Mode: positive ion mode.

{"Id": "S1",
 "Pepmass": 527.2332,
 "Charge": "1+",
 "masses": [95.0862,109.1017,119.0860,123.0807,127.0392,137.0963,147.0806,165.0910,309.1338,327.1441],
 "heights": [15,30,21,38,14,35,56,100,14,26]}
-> The ion is C22H39O14+. Another ion of the same compound would help confirm this. Eluted at 189 s.
Assigned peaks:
m/z 95.0862 C7H11+
m/z 109.1017 C8H13+
m/z 119.0860 C9H11+
m/z 123.0807 C8H11O+
m/z 127.0392 C6H7O3+
m/z 137.0963 C9H13O+

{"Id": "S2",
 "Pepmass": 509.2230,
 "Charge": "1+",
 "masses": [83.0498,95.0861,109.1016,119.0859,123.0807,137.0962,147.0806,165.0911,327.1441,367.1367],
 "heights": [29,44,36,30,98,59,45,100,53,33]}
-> C22H37O13+; most likely C22H36O13 as [M+H]+. No structure assigned. Eluted at 195 s.
Assigned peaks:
m/z 83.0498 C5H7O+
m/z 95.0861 C7H11+
m/z 109.1016 C8H13+
m/z 119.0859 C9H11+
m/z 123.0807 C8H11O+
m/z 137.0962 C9H13O+
m/z 327.1441 C16H23O7+

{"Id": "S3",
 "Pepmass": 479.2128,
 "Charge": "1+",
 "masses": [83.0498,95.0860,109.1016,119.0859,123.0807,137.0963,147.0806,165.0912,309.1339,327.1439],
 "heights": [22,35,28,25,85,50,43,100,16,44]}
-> Best ion formula, uncertain: C21H35O12+. Eluted at 194 s.
Assigned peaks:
m/z 83.0498 C5H7O+
m/z 95.0860 C7H11+
m/z 109.1016 C8H13+
m/z 119.0859 C9H11+
m/z 123.0807 C8H11O+
m/z 137.0963 C9H13O+
m/z 327.1439 C16H23O7+

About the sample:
Organism or sample type: Penstemon hirsutus
MS platform: Orbitrap Fusion
Study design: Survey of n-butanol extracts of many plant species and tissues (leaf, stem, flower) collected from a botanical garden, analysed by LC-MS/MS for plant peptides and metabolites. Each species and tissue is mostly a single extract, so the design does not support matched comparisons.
Material: leaf
Setting: botanical garden, adult live plants
Title: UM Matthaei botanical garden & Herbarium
